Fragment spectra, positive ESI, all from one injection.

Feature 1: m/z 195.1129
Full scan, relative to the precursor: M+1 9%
70.0657:71 C4H8N+
82.0655:4 C5H8N+
89.0601:4
98.0604:36 C5H8NO+
121.0762:5 C7H9N2+
122.0839:3
134.0840:3
135.0919:8 C8H11N2+
136.0954:3
149.1074:8 C9H13N2+
165.1021:3 C9H13N2O+
177.1024:17 C10H13N2O+
181.0974:15 C9H13N2O2+
195.1129:100 C10H15N2O2+ precursor
-> Ion formula C10H15N2O2+; adduct and structure open. Eluted at 0.5 min. CE 57.

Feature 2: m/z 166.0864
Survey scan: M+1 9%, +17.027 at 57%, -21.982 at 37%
79.0548:4 C6H7+
91.0545:5 C7H7+
93.0702:3 C7H9+
95.0495:7 C6H7O+
103.0546:27 C8H7+
107.0495:2 C7H7O+
110.0602:3
120.0810:100 C8H10N+
123.0682:3
124.0867:14
131.0495:2
148.0759:2
148.0955:3
166.0863:22 C9H12NO2+ precursor
-> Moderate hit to Phenylalanine, NC(Cc1ccccc1)C(=O)O; C9H11NO2 as [M+H]+. The formula is firmer than the structure. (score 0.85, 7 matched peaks). Eluted at 0.5 min. CE 57.

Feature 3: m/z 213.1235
53.0392:3
79.0547:15 C6H7+
95.0495:9 C6H7O+
103.0546:11 C8H7+
105.0448:3
105.0702:100 C8H9+
123.0918:2
135.0918:8 C8H11N2+
147.0918:3
149.1074:6 C9H13N2+
177.1023:9 C10H13N2O+
195.0919:6
195.1133:7 C10H15N2O2+
213.1218:11 C10H17N2O3+ precursor
-> Ion formula C10H17N2O3+; adduct and structure open. Eluted at 0.8 min. CE 57.

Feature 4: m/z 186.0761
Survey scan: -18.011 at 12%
56.0501:6 C3H6N+
61.0289:6 C2H5O2+
63.0235:7 C5H3+
78.0343:27 C5H4N+
82.0292:7 C4H4NO+
84.0448:100 C4H6NO+
90.0341:9 C6H4N+
105.0702:15
106.0735:27
115.0000:7
126.0551:87 C6H8NO2+
142.9947:28
146.0178:7
186.0760:17 C8H12NO4+ precursor
-> Ion formula C8H12NO4+; adduct and structure open. Eluted at 0.9 min. CE 57.

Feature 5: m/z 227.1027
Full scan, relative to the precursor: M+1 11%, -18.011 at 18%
70.0657:100 C4H8N+
78.0343:7 C5H4N+
84.0449:37 C4H6NO+
90.0342:9 C6H4N+
125.0710:6 C6H9N2O+
140.9977:32
156.0212:9
168.0086:27
181.0972:31 C9H13N2O2+
183.0321:42
184.0161:82
209.0921:72 C10H13N2O3+
212.0347:36
227.1011:14 C10H15N2O4+ precursor
-> Ion formula C10H15N2O4+; adduct and structure open. Eluted at 1.0 min. CE 57.

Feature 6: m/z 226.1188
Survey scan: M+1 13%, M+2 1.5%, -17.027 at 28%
56.0502:3
70.0657:92 C4H8N+
84.0449:33 C4H6NO+
125.0711:8 C6H9N2O+
148.0372:1
153.1024:1
181.0972:32 C9H13N2O2+
209.0922:100 C10H13N2O3+
226.1194:8 C10H16N3O3+ precursor
-> Likely formula C10H15N3O3 ([M+H]+, ion C10H16N3O3+). Likely class: Carboxylic acids and derivatives. Eluted at 1.2 min. CE 57.
Chance of each structure for C10H15N3O3 [M+H]+: NC(=O)CCC1NC(=O)C2CCCN2C1=O (in silico) (0.20); NC(=O)C1CCC(=O)N2CCCC2C(=O)N1 (0.04); NC(=O)C1CCCN1C(=O)C1CCC(=O)N1 (0.03); something else (0.73)

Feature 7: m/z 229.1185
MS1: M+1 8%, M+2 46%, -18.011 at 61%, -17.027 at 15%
55.0549:6 C4H7+
70.0656:6 C4H8N+
72.0813:20 C4H10N+
79.0548:17 C6H7+
82.0657:14 C5H8N+
84.0449:16 C4H6NO+
95.0495:10 C6H7O+
103.0546:11 C8H7+
105.0703:100 C8H9+
128.0711:7 C6H10NO2+
183.1131:15 C9H15N2O2+
184.1166:6
211.1078:19 C10H15N2O3+
212.1113:11
-> Ion formula C10H17N2O4+; adduct and structure open. Eluted at 1.2 min. CE 57.

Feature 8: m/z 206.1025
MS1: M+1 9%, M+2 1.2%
56.0501:19 C3H6N+
72.0813:8
74.0605:4 C3H8NO+
82.0656:21 C5H8N+
100.0761:100 C5H10NO+
102.0553:19 C4H8NO2+
114.0916:5
128.0707:4 C6H10NO2+
142.0864:7 C7H12NO2+
146.0813:39 C6H12NO3+
160.0970:46 C7H14NO3+
178.0615:7
188.0920:10 C8H14NO4+
206.1025:22 C8H16NO5+ precursor
-> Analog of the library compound (CC(=O)OC(C)C(NC(C)C(O)O)C(=O)O); mass difference -30.0106, -CH2O. Ion C8H16NO5+, neutral C8H15NO5. Treat the relationship as a lead only. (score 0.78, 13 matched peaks). Eluted at 1.3 min. CE 57.

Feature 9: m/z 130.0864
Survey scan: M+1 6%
56.0499:1
67.0549:2
70.0657:100 C4H8N+
82.0653:1
84.0449:8 C4H6NO+
84.0812:6 C5H10N+
85.0650:3
86.0971:4
95.0859:1
130.0865:17 C6H12NO2+ precursor
-> Ion formula C6H12NO2+; adduct and structure open. Eluted at 1.5 min. CE 57.
Chance of each structure for C6H11NO2 [M+H]+: O=C(O)CC1CCCN1 (0.11); something else (0.89)

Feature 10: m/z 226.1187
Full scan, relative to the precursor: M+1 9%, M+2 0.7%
56.0501:3
70.0657:100 C4H8N+
84.0448:40 C4H6NO+
98.0604:3
125.0713:4 C6H9N2O+
181.0972:27 C9H13N2O2+
209.0921:73 C10H13N2O3+
226.1189:23 C10H16N3O3+ precursor
-> Likely formula C10H15N3O3 ([M+H]+, ion C10H16N3O3+). Likely class: Carboxylic acids and derivatives. Eluted at 1.5 min. CE 57.
Chance of each structure for C10H15N3O3 [M+H]+: NC(=O)CCC1NC(=O)C2CCCN2C1=O (in silico) (0.20); NC(=O)C1CCC(=O)N2CCCC2C(=O)N1 (0.04); NC(=O)C1CCCN1C(=O)C1CCC(=O)N1 (0.03); something else (0.73)

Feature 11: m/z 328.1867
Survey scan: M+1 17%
55.0548:17 C4H7+
56.0501:4 C3H6N+
57.0578:3
70.0656:4 C4H8N+
72.0813:100 C4H10N+
84.0449:32 C4H6NO+
86.0970:2
116.0710:2
118.0865:59 C5H12NO2+
138.0918:3
155.1187:1
183.1128:30 C9H15N2O2+
211.1087:8 C10H15N2O3+
328.1875:2 C15H26N3O5+ precursor
-> Likely formula C15H25N3O5 ([M+H]+, ion C15H26N3O5+). Eluted at 1.6 min. CE 57.
Chance of each structure: CC(C)C(NC(=O)C(NC(=O)C1CCC(=O)N1)C(C)C)C(=O)O as [M+H]+ (in silico) (0.19); Glu-Val-Val, CC(C)C(NC(=O)C(NC(=O)C(N)CCC(=O)O)C(C)C)C(=O)O as [M+H-H2O]+ (0.11); something else (0.70)

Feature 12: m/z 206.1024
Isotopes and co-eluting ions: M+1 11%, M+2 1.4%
56.0501:31 C3H6N+
72.0812:8
74.0605:5 C3H8NO+
82.0656:31 C5H8N+
84.0812:9 C5H10N+
100.0761:100 C5H10NO+
102.0553:34 C4H8NO2+
114.0917:10
128.0708:14 C6H10NO2+
142.0865:13 C7H12NO2+
146.0813:61 C6H12NO3+
160.0969:41 C7H14NO3+
188.0919:19 C8H14NO4+
206.1026:33 C8H16NO5+ precursor
-> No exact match. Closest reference: a known compound, CC(=O)OC(C)C(NC(C)C(O)O)C(=O)O ([M+H]+ 236.1129), shifted by -30.0106 (-CH2O). Likely C8H15NO5, observed as [M+H]+. The link is tentative. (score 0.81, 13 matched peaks). Eluted at 1.7 min. CE 57.

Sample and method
MS platform: Thermo Q Exactive HF hybrid Orbitrap
Preparation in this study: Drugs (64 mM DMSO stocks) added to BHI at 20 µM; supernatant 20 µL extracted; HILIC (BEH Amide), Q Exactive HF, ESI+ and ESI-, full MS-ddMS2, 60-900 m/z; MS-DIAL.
Dose: 20 µM
Medium: Brain Heart Infusion
Run type: medium control
Treatment: Metoclopramidehydrochloride
Material: bacterial growth medium
Study: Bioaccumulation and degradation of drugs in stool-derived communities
